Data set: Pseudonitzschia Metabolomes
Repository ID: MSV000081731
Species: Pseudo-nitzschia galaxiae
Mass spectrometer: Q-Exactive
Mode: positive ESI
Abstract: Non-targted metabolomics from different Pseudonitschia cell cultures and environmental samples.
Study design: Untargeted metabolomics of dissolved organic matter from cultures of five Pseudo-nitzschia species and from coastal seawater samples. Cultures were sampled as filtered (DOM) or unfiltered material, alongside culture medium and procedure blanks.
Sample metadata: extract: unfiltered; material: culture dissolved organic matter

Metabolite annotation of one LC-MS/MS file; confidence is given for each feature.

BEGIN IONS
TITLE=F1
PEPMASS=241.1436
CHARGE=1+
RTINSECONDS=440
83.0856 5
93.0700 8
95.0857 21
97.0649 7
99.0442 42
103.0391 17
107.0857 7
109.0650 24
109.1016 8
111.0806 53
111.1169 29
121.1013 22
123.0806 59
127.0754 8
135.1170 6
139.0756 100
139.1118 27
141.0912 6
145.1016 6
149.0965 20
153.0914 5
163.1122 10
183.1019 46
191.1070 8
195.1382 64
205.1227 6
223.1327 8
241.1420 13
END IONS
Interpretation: C13H21O4+; most likely C13H20O4 as [M+H]+. No structure assigned. Confidence 0.84.

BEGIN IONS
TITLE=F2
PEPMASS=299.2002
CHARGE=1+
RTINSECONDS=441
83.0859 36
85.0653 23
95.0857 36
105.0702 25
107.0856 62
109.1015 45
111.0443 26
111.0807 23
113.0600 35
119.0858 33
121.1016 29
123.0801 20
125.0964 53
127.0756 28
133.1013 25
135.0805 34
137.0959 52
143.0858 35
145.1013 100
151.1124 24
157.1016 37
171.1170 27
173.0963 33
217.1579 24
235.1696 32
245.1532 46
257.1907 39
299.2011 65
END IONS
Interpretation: Main product ions: 245.1532 C16H21O2+, 145.1013 C11H13+, 137.0959 C9H13O+, 125.0964 C8H13O+, 109.1015 C8H13+, 107.0856 C8H11+. The ion is C20H27O2+. Confidence 0.95.
Ranked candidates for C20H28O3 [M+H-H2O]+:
CC(C=C=C1C(C)(C)CC(O)CC1(C)O)=CC=CC(C)=CC=O, p=0.06
5,6-epoxyretinoate, CC(C=CC12OC1(C)CCCC2(C)C)=CC=CC(C)=CC(=O)O, p=0.05
hydroxyretinoate, CC(C=CC1=C(C)C(O)CCC1(C)C)=CC=CC(C)=CC(=O)O, p=0.04
not listed, p=0.85

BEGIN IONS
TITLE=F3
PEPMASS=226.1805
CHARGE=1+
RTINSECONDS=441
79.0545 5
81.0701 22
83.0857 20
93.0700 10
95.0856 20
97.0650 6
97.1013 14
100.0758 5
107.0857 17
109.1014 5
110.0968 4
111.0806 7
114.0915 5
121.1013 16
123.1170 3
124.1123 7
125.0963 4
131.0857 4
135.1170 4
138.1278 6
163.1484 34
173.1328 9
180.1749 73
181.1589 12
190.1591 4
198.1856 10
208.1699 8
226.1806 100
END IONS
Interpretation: Level 3: related to the [M+H-H2O]+ ion of Brassylic acid, O=C(O)CCCCCCCCCCCC(=O)O, with +HN -O (-0.9840 Da). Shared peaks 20, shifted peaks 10. That gives C13H24NO2+. Probably O replaced by NH (such as acid to amide); the site is not known. The scaffold is a hypothesis.

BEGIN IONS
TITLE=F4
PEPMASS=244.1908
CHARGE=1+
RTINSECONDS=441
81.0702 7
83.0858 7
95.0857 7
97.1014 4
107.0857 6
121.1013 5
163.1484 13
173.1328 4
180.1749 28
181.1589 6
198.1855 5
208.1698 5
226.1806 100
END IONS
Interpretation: Fragment formulas: 226.1806 C13H24NO2+, 180.1749 C12H22N+, 163.1484 C12H19+. C13H26NO3+; most likely C13H25NO3 as [M+H]+. No structure assigned. Likely class: Fatty Acyls. Confidence 0.99.
Ranked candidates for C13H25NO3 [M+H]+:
13-amino-13-oxotridecanoic acid, NC(=O)CCCCCCCCCCCC(=O)O (in silico), p=0.21
not listed, p=0.79

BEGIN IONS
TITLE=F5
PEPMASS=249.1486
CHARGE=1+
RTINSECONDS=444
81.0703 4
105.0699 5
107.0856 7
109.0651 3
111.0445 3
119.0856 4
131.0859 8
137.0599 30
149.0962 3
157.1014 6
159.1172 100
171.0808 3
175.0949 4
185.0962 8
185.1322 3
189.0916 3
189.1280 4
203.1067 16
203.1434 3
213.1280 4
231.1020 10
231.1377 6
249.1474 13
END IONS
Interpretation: The ion is C15H21O3+. Confidence 1.00.

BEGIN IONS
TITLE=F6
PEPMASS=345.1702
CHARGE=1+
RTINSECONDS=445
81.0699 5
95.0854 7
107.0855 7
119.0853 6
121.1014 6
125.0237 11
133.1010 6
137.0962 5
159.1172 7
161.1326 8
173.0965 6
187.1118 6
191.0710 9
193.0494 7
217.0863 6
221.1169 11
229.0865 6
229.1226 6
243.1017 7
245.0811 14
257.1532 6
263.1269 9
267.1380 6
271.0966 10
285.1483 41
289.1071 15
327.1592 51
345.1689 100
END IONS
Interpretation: Main product ions: 327.1592 C20H23O4+, 285.1483 C18H21O3+. The ion is C20H25O5+. Confidence 1.00.

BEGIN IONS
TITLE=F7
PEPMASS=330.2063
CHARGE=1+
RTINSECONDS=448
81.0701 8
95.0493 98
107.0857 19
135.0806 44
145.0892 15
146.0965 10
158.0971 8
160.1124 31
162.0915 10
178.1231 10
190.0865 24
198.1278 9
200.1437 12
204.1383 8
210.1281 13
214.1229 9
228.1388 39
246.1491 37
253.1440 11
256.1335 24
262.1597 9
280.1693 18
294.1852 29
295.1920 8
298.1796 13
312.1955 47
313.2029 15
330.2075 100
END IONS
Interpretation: The ion is C20H28NO3+. Confidence 0.99.

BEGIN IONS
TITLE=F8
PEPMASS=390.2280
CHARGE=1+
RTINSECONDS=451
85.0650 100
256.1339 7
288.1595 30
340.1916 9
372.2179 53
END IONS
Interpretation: The ion is C22H32NO5+. Confidence 1.00.

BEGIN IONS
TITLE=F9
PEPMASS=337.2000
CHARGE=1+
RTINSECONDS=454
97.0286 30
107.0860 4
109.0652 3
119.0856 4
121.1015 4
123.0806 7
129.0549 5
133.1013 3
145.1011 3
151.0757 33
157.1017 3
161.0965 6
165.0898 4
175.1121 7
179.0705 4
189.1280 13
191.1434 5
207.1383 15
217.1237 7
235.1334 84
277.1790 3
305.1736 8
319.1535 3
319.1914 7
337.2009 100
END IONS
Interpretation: C19H29O5+; most likely C19H28O5 as [M+H]+. No structure assigned. Confidence 0.82.

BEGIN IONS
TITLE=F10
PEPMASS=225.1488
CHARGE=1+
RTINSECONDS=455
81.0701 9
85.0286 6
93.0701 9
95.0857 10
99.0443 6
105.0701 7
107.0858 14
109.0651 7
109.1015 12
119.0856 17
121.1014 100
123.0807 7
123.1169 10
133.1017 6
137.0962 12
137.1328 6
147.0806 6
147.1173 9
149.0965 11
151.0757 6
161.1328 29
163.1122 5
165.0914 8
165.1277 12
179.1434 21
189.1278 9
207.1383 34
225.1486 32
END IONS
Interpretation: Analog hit: Walleminone | C=C1CC(O)C(O)C(C)C(=O)CC2C1CC2(C)C | [M+H]+ | delta -28.0313 | -C2H4. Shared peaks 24, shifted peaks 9. Formula C13H20O3, [M+H]+. The scaffold is a hypothesis.

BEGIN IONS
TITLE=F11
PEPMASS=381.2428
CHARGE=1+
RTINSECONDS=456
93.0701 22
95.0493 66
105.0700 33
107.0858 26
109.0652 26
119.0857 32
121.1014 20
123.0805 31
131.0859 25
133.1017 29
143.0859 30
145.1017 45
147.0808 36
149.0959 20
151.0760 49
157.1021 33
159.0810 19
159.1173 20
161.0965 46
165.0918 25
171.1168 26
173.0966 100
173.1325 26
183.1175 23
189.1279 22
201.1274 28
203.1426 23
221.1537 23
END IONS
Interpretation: Peaks explained: 173.0966 C12H13O+, 161.0965 C11H13O+, 151.0760 C9H11O2+, 147.0808 C10H11O+, 145.1017 C11H13+, 95.0493 C6H7O+. The ion is C25H33O3+. Confidence 0.96.

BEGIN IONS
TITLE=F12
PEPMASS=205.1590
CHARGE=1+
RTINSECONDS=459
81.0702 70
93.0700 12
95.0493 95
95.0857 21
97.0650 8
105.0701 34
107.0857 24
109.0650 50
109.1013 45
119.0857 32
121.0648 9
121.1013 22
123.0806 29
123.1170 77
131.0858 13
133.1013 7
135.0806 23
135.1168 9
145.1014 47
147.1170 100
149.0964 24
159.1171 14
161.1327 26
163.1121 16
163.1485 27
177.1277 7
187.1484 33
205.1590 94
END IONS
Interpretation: The ion is C14H21O+. Confidence 1.00.

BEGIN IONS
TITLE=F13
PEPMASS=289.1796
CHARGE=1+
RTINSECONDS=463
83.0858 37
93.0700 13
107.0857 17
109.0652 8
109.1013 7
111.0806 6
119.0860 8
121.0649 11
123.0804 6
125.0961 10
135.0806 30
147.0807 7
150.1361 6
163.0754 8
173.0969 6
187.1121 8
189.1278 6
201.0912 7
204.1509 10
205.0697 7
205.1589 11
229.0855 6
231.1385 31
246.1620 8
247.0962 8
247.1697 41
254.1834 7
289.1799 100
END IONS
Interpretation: The ion is C18H25O3+. Confidence 1.00.

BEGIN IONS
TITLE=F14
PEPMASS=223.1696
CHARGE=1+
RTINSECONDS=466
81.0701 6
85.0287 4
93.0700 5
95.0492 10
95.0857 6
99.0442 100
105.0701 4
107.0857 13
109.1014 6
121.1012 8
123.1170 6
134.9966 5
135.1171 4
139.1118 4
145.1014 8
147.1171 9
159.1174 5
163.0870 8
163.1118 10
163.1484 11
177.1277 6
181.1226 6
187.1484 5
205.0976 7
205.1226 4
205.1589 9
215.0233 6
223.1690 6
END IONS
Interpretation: Fragments: 163.1484 C12H19+, 107.0857 C8H11+, 99.0442 C5H7O2+. The ion is C14H23O2+. Confidence 1.00.

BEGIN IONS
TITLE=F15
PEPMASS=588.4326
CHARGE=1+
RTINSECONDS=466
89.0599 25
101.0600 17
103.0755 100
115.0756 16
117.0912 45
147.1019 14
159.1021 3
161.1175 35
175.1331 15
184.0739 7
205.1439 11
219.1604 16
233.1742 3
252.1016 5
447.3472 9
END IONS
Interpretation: Fragments: 117.0912 C6H13O2+, 103.0755 C5H11O2+. C28H62NO11+; most likely C28H58O11 as [M+NH4]+. No structure assigned. Likely class: Organooxygen compounds. Confidence 0.95.

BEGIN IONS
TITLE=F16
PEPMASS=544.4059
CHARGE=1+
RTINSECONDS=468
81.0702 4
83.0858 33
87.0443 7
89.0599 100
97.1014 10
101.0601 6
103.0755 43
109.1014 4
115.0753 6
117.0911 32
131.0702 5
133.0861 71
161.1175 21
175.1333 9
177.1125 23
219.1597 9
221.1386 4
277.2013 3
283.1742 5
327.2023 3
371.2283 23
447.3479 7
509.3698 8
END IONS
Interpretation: Fragments: 133.0861 C6H13O3+, 103.0755 C5H11O2+, 89.0599 C4H9O2+. C26H58NO10+; most likely C26H54O10 as [M+NH4]+. No structure assigned. Likely class: Organooxygen compounds. Confidence 0.97.
Ranked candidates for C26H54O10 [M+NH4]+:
OCCCCCCCCCCOCCOCCOCCOCCOCCOCCOCCOCCO (in silico), p=0.10
CCCCCCCCC(O)COCCOCCOCCOCCOCCOCCOCCOCCO, p=0.04
not listed, p=0.86

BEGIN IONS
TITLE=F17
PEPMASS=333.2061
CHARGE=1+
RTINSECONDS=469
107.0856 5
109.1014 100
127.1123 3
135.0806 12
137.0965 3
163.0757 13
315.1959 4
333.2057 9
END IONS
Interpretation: The ion is C20H29O4+. Likely class: Prenol lipids. Confidence 1.00.

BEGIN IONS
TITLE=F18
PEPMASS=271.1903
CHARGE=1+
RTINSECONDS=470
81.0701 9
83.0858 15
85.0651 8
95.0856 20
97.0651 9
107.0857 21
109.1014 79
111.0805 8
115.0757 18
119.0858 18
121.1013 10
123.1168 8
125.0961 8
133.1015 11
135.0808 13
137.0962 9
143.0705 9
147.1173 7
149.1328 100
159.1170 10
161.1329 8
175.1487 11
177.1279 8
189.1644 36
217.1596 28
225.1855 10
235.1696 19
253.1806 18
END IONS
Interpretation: C15H27O4+; most likely C15H26O4 as [M+H]+. No structure assigned. Confidence 0.92.

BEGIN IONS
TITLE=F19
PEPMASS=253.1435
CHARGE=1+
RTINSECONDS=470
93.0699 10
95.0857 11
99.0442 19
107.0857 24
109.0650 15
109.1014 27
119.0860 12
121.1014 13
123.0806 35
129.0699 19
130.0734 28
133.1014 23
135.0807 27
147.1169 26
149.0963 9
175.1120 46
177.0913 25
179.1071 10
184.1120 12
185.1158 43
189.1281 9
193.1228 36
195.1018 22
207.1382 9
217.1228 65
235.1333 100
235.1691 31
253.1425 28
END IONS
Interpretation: C14H21O4+; most likely C14H20O4 as [M+H]+. No structure assigned. Confidence 0.82.

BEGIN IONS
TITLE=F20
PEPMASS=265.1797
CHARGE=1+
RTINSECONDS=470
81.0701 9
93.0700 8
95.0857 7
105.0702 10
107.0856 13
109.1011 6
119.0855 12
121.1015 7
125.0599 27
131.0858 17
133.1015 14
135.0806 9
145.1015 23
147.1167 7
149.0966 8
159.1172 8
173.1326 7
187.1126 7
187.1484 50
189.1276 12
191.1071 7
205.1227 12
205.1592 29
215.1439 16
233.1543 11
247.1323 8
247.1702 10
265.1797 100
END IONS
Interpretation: Peaks explained: 205.1592 C14H21O+, 187.1484 C14H19+. The ion is C16H25O3+. Confidence 1.00.
